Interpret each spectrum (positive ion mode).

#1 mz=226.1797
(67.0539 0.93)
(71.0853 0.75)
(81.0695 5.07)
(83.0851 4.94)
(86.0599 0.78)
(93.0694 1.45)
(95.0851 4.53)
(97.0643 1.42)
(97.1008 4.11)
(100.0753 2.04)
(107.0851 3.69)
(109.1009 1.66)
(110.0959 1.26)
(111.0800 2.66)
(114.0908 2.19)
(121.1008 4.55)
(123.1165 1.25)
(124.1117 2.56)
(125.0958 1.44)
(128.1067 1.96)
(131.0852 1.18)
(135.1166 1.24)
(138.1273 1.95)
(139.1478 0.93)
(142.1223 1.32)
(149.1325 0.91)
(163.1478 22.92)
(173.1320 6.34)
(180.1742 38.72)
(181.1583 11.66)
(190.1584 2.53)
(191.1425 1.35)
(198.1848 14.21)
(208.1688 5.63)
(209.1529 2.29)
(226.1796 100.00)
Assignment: The ion is C13H24NO2+. Elutes at 6.4 min.
Peak assignments: 226.1796: precursor | 209.1529: C13H21O2+ (NH3 lost) | 208.1688: C13H22NO+ (H2O lost) | 198.1848: C12H24NO+ (CO lost) | 190.1584: C13H20N+ (2 H2O lost) | 181.1583: C12H21O+ (CH3NO lost) | 180.1742: C12H22N+ (CH2O2 lost) | 173.1320: C13H17+ (2 H2O + NH3 lost) | 163.1478: C12H19+ (CH5NO2 lost) | 138.1273: C9H16N+ (C4H8O2 lost) | 128.1067: C7H14NO+ (C6H10O lost) | 124.1117: C8H14N+ (C5H10O2 lost) | 121.1008: C9H13+ (C4H11NO2 lost) | 114.0908: C6H12NO+ (C7H12O lost) | 111.0800: C7H11O+ (C6H13NO lost) | 109.1009: C8H13+ (C5H11NO2 lost) | 107.0851: C8H11+ (C5H13NO2 lost) | 100.0753: C5H10NO+ (C8H14O lost) | 97.1008: C7H13+ (C6H11NO2 lost) | 95.0851: C7H11+ (C6H13NO2 lost) | 83.0851: C6H11+ (C7H13NO2 lost) | 81.0695: C6H9+ (C7H15NO2 lost)

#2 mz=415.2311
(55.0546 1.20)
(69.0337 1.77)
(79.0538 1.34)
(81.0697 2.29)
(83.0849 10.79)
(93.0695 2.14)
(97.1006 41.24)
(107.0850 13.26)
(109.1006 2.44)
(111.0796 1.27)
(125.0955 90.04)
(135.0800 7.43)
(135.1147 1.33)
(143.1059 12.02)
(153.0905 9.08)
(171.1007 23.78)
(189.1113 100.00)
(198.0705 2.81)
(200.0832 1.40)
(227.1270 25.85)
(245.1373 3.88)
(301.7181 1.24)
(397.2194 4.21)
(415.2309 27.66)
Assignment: The ion is C21H35O8+. Elutes at 6.9 min.
Peak assignments: 415.2309: precursor | 397.2194: C21H33O7+ (H2O lost) | 227.1270: C12H19O4+ (C9H16O4 lost) | 189.1113: C9H17O4+ | 171.1007: C9H15O3+ | 153.0905: C9H13O2+ | 143.1059: C8H15O2+ | 135.0800: C9H11O+ | 125.0955: C8H13O+ | 107.0850: C8H11+ | 97.1006: C7H13+ | 83.0849: C6H11+

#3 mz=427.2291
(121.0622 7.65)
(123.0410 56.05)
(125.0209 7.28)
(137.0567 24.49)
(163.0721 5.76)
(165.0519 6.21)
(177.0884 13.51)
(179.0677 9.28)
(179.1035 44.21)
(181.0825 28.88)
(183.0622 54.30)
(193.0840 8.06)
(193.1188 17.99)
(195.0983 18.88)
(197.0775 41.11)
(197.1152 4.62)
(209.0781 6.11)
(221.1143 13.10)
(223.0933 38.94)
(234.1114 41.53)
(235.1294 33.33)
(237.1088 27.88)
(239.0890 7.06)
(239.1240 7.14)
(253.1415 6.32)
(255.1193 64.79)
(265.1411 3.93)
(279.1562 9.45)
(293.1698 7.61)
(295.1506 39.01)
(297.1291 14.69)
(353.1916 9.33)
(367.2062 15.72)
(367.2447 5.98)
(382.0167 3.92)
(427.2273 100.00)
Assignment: C20H36NaO8+; most likely C20H36O8 as [M+Na]+. No structure assigned. Elutes at 7.0 min.
Peak assignments: 427.2273: precursor | 353.1916: C17H30NaO6+ (C3H6O2 lost) | 297.1291: C13H22NaO6+ (C7H14O2 lost) | 295.1506: C14H24NaO5+ (C6H12O3 lost) | 279.1562: C14H24NaO4+ (C6H12O4 lost) | 255.1193: C11H20NaO5+ (C9H16O3 lost) | 253.1415: C14H21O4+ (C6H15NaO4 lost) | 239.1240: C11H20NaO4+ (C9H16O4 lost) | 239.0890: C10H16NaO5+ (C10H20O3 lost) | 237.1088: C11H18NaO4+ (C9H18O4 lost) | 235.1294: C12H20NaO3+ (C8H16O5 lost) | 223.0933: C10H16NaO4+ | 221.1143: C11H18NaO3+ | 209.0781: C9H14NaO4+ | 197.0775: C8H14NaO4+ | 195.0983: C9H16NaO3+ | 193.1188: C10H18NaO2+ | 183.0622: C7H12NaO4+ | 181.0825: C8H14NaO3+ | 179.1035: C9H16NaO2+ | 179.0677: C8H12NaO3+ | 177.0884: C9H14NaO2+ | 165.0519: C7H10NaO3+ | 163.0721: C8H12NaO2+ | 137.0567: C6H10NaO2+ | 125.0209: C4H6NaO3+ | 123.0410: C5H8NaO2+ | 121.0622: C6H10NaO+

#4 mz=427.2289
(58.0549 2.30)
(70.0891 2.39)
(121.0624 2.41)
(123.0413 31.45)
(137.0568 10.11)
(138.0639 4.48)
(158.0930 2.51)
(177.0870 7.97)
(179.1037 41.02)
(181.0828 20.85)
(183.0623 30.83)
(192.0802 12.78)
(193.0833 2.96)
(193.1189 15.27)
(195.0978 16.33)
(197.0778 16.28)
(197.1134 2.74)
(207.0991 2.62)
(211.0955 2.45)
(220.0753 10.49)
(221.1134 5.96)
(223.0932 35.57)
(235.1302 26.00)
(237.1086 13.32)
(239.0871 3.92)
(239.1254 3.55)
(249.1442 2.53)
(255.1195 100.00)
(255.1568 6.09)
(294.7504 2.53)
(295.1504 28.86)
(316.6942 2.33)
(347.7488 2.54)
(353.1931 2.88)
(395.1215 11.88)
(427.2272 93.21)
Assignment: C20H36NaO8+; most likely C20H36O8 as [M+Na]+. No structure assigned. Elutes at 7.1 min.
Peak assignments: 427.2272: precursor | 295.1504: C14H24NaO5+ (C6H12O3 lost) | 255.1195: C11H20NaO5+ (C9H16O3 lost) | 237.1086: C11H18NaO4+ (C9H18O4 lost) | 235.1302: C12H20NaO3+ (C8H16O5 lost) | 223.0932: C10H16NaO4+ | 221.1134: C11H18NaO3+ | 197.0778: C8H14NaO4+ | 195.0978: C9H16NaO3+ | 193.1189: C10H18NaO2+ | 183.0623: C7H12NaO4+ | 181.0828: C8H14NaO3+ | 179.1037: C9H16NaO2+ | 177.0870: C9H14NaO2+ | 137.0568: C6H10NaO2+ | 123.0413: C5H8NaO2+

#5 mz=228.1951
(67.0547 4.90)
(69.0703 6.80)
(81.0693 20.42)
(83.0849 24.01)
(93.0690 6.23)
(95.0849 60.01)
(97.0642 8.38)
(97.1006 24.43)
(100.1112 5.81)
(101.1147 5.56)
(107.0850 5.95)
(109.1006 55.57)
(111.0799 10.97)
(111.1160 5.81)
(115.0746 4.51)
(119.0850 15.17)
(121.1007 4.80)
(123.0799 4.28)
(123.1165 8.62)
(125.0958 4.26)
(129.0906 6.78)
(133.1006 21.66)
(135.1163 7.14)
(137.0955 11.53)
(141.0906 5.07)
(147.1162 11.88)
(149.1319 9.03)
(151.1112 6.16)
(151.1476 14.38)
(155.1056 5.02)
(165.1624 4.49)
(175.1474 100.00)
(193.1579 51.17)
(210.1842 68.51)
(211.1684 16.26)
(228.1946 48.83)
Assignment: The ion is C13H26NO2+. Likely class: Fatty Acyls. Elutes at 7.2 min.
Peak assignments: 228.1946: precursor | 211.1684: C13H23O2+ (NH3 lost) | 210.1842: C13H24NO+ (H2O lost) | 193.1579: C13H21O+ (H2O + NH3 lost) | 175.1474: C13H19+ (2 H2O + NH3 lost) | 165.1624: C12H21+ (CH5NO2 lost) | 155.1056: C9H15O2+ (C4H11N lost) | 151.1476: C11H19+ (C2H7NO2 lost) | 151.1112: C10H15O+ (C3H11NO lost) | 149.1319: C11H17+ (C2H9NO2 lost) | 147.1162: C11H15+ (C2H11NO2 lost) | 141.0906: C8H13O2+ (C5H13N lost) | 135.1163: C10H15+ (C3H11NO2 lost) | 133.1006: C10H13+ (C3H13NO2 lost) | 129.0906: C7H13O2+ (C6H13N lost) | 125.0958: C8H13O+ (C5H13NO lost) | 123.1165: C9H15+ (C4H11NO2 lost) | 123.0799: C8H11O+ (C5H15NO lost) | 121.1007: C9H13+ (C4H13NO2 lost) | 119.0850: C9H11+ (C4H15NO2 lost) | 115.0746: C6H11O2+ (C7H15N lost) | 111.1160: C8H15+ (C5H11NO2 lost) | 111.0799: C7H11O+ (C6H15NO lost) | 109.1006: C8H13+ (C5H13NO2 lost) | 107.0850: C8H11+ (C5H15NO2 lost) | 100.1112: C6H14N+ (C7H12O2 lost) | 97.1006: C7H13+ (C6H13NO2 lost) | 97.0642: C6H9O+ (C7H17NO lost) | 95.0849: C7H11+ (C6H15NO2 lost) | 93.0690: C7H9+ (C6H17NO2 lost) | 83.0849: C6H11+ (C7H15NO2 lost) | 81.0693: C6H9+ (C7H17NO2 lost) | 69.0703: C5H9+ (C8H17NO2 lost) | 67.0547: C5H7+ (C8H19NO2 lost)

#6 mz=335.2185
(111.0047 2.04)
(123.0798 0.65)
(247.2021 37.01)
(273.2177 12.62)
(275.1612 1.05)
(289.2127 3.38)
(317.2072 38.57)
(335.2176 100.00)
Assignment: C18H32NaO4+; most likely C18H32O4 as [M+Na]+. No structure assigned. Elutes at 8.5 min.
Peak assignments: 335.2176: precursor | 317.2072: C18H30NaO3+ (H2O lost) | 289.2127: C17H30NaO2+ (CH2O2 lost) | 273.2177: C17H30NaO+ (CH2O3 lost) | 247.2021: C15H28NaO+ (C3H4O3 lost) | 111.0047: C3H4NaO3+

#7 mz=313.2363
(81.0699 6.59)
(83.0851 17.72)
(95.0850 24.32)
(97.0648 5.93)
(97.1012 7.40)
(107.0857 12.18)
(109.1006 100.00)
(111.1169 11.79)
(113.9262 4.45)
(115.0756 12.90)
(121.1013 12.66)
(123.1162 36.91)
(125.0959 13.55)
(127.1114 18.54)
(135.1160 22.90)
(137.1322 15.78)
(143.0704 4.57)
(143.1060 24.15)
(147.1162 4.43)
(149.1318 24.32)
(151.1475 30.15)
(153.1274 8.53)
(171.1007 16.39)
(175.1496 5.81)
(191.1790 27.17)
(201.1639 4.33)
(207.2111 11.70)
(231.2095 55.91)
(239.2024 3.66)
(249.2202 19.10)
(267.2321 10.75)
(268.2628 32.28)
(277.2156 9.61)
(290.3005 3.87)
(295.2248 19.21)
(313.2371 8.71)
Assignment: The ion is C18H33O4+. Elutes at 8.6 min.
Peak assignments: 313.2371: precursor | 295.2248: C18H31O3+ (H2O lost) | 277.2156: C18H29O2+ (2 H2O lost) | 249.2202: C17H29O+ (CH2O2 + H2O lost) | 231.2095: C17H27+ (CH6O4 lost) | 201.1639: C15H21+ (C3H12O4 lost) | 191.1790: C14H23+ (C4H10O4 lost) | 171.1007: C9H15O3+ (C9H18O lost) | 153.1274: C10H17O+ (C8H16O3 lost) | 151.1475: C11H19+ (C7H14O4 lost) | 149.1318: C11H17+ (C7H16O4 lost) | 147.1162: C11H15+ (C7H18O4 lost) | 143.1060: C8H15O2+ (C10H18O2 lost) | 143.0704: C7H11O3+ (C11H22O lost) | 137.1322: C10H17+ (C8H16O4 lost) | 135.1160: C10H15+ (C8H18O4 lost) | 127.1114: C8H15O+ (C10H18O3 lost) | 125.0959: C8H13O+ (C10H20O3 lost) | 123.1162: C9H15+ (C9H18O4 lost) | 121.1013: C9H13+ (C9H20O4 lost) | 115.0756: C6H11O2+ (C12H22O2 lost) | 111.1169: C8H15+ | 109.1006: C8H13+ | 107.0857: C8H11+ | 97.1012: C7H13+ | 97.0648: C6H9O+ | 95.0850: C7H11+ | 83.0851: C6H11+ | 81.0699: C6H9+

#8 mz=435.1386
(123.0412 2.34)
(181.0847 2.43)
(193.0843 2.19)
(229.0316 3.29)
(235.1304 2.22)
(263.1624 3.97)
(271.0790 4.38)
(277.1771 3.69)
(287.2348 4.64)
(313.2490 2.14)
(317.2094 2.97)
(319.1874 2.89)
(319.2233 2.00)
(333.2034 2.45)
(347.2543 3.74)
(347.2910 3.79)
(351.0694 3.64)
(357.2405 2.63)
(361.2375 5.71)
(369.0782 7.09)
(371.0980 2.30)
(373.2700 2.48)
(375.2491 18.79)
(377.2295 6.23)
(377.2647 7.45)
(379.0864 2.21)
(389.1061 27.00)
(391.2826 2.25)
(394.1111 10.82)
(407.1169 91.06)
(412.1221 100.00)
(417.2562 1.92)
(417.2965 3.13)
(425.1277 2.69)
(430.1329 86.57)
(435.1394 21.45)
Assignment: No annotation. Elutes at 9.2 min.

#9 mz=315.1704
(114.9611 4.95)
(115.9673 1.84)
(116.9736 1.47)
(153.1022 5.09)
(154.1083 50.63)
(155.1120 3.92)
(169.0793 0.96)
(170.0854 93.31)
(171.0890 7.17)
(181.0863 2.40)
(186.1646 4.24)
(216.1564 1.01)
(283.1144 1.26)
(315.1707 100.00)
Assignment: Unknown. Elutes at 9.3 min.

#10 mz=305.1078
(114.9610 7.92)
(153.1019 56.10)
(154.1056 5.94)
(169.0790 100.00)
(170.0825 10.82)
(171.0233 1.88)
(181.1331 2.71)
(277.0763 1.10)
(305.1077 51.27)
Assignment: [M+H]+ of C12H21N2O3PS: diazinon, CCOP(=S)(OCC)Oc1cc(C)nc(C(C)C)n1. Likely class: Carboxylic acids and derivatives. Elutes at 9.3 min.
Chance of each structure for C12H21N2O3PS [M+H]+: diazinon, CCOP(=S)(OCC)Oc1cc(C)nc(C(C)C)n1 (93%) | none of these (7%)
Peak assignments: 305.1077: precursor | 169.0790: C8H13N2S+ (C4H9O3P lost) | 114.9610: H4O3PS+ (C12H18N2 lost)

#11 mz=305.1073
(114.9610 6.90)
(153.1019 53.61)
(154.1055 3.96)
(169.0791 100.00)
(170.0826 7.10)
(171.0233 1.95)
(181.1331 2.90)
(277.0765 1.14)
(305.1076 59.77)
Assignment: [M+H]+ of C12H21N2O3PS: diazinon, CCOP(=S)(OCC)Oc1cc(C)nc(C(C)C)n1. Likely class: Carboxylic acids and derivatives. Elutes at 9.3 min.
Chance of each structure for C12H21N2O3PS [M+H]+: diazinon, CCOP(=S)(OCC)Oc1cc(C)nc(C(C)C)n1 (93%) | none of these (7%)
Peak assignments: 305.1076: precursor | 169.0791: C8H13N2S+ (C4H9O3P lost) | 114.9610: H4O3PS+ (C12H18N2 lost)

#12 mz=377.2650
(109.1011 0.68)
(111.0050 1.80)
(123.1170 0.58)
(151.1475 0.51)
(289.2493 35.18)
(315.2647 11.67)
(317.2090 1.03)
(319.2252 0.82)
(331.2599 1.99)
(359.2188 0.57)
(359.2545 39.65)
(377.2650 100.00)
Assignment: C21H38NaO4+; most likely C21H38O4 as [M+Na]+. No structure assigned. Elutes at 9.4 min.
Chance of each structure for C21H38O4 [M+Na]+: Rioprostil, CCCCC(C)(O)CC=CC1C(O)CC(=O)C1CCCCCCCO (12%) | CCCCC(CC)CC(C)=CC1(CC)CC(CC)C(CC(=O)O)OO1 (6%) | none of these (82%)
Peak assignments: 377.2650: precursor | 359.2545: C21H36NaO3+ (H2O lost) | 331.2599: C20H36NaO2+ (CH2O2 lost) | 315.2647: C20H36NaO+ (CH2O3 lost) | 289.2493: C18H34NaO+ (C3H4O3 lost) | 111.0050: C3H4NaO3+

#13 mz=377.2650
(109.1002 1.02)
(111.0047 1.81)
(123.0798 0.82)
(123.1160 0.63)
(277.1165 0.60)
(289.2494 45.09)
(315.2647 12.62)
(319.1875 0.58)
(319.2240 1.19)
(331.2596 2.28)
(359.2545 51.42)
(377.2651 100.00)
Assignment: C21H38NaO4+; most likely C21H38O4 as [M+Na]+. No structure assigned. Elutes at 9.5 min.
Chance of each structure for C21H38O4 [M+Na]+: Rioprostil, CCCCC(C)(O)CC=CC1C(O)CC(=O)C1CCCCCCCO (12%) | CCCCC(CC)CC(C)=CC1(CC)CC(CC)C(CC(=O)O)OO1 (6%) | none of these (82%)
Peak assignments: 377.2651: precursor | 359.2545: C21H36NaO3+ (H2O lost) | 331.2596: C20H36NaO2+ (CH2O2 lost) | 315.2647: C20H36NaO+ (CH2O3 lost) | 289.2494: C18H34NaO+ (C3H4O3 lost)

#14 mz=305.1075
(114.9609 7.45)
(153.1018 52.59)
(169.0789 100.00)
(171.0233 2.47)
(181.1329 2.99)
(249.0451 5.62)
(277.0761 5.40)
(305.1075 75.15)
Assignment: [M+H]+ of C12H21N2O3PS: diazinon, CCOP(=S)(OCC)Oc1cc(C)nc(C(C)C)n1. Likely class: Carboxylic acids and derivatives. Elutes at 9.6 min.
Chance of each structure for C12H21N2O3PS [M+H]+: diazinon, CCOP(=S)(OCC)Oc1cc(C)nc(C(C)C)n1 (93%) | none of these (7%)
Peak assignments: 305.1075: precursor | 277.0761: C10H18N2O3PS+ (C2H4 lost) | 249.0451: C8H14N2O3PS+ (C4H8 lost) | 169.0789: C8H13N2S+ (C4H9O3P lost) | 114.9609: H4O3PS+ (C12H18N2 lost)

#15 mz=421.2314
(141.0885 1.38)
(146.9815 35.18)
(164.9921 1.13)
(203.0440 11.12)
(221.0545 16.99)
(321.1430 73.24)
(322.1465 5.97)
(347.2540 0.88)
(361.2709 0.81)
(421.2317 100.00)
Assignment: C18H39NaO7P+; most likely C18H39O7P as [M+Na]+. No structure assigned. Likely class: Organic phosphoric acids and derivatives. Elutes at 9.6 min.
Chance of each structure for C18H39O7P [M+Na]+: Tri(butoxyethyl)phosphate, CCCCOCCOP(=O)(OCCOCCCC)OCCOCCCC (17%) | none of these (83%)
Peak assignments: 421.2317: precursor | 321.1430: C12H27NaO6P+ (C6H12O lost) | 221.0545: C6H15NaO5P+ | 203.0440: C6H13NaO4P+ | 146.9815: C2H5NaO4P+

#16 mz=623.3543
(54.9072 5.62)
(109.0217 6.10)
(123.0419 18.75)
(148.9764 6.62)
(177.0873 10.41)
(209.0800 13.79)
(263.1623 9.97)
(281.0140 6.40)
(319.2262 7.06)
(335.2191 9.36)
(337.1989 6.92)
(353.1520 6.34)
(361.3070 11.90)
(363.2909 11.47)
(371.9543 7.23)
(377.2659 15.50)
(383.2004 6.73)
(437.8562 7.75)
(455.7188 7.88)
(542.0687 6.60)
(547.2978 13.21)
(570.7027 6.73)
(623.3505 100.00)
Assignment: Unassigned. Elutes at 9.7 min.

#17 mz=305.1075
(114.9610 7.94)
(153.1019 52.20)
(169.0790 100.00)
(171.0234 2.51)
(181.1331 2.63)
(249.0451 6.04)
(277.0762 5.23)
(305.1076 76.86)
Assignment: [M+H]+ of C12H21N2O3PS: diazinon, CCOP(=S)(OCC)Oc1cc(C)nc(C(C)C)n1. Likely class: Carboxylic acids and derivatives. Elutes at 9.7 min.
Chance of each structure for C12H21N2O3PS [M+H]+: diazinon, CCOP(=S)(OCC)Oc1cc(C)nc(C(C)C)n1 (93%) | none of these (7%)
Peak assignments: 305.1076: precursor | 277.0762: C10H18N2O3PS+ (C2H4 lost) | 249.0451: C8H14N2O3PS+ (C4H8 lost) | 169.0790: C8H13N2S+ (C4H9O3P lost) | 114.9610: H4O3PS+ (C12H18N2 lost)

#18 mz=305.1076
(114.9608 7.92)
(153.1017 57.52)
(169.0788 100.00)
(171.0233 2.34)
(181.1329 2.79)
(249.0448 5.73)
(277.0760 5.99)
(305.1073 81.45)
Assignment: [M+H]+ of C12H21N2O3PS: diazinon, CCOP(=S)(OCC)Oc1cc(C)nc(C(C)C)n1. Likely class: Carboxylic acids and derivatives. Elutes at 9.8 min.
Chance of each structure for C12H21N2O3PS [M+H]+: diazinon, CCOP(=S)(OCC)Oc1cc(C)nc(C(C)C)n1 (93%) | none of these (7%)
Peak assignments: 305.1073: precursor | 277.0760: C10H18N2O3PS+ (C2H4 lost) | 249.0448: C8H14N2O3PS+ (C4H8 lost) | 169.0788: C8H13N2S+ (C4H9O3P lost) | 114.9608: H4O3PS+ (C12H18N2 lost)

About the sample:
Acquired on: LTQ Orbitrap Elite
Run type: standard
Material: sea spray aerosol on filter
Project: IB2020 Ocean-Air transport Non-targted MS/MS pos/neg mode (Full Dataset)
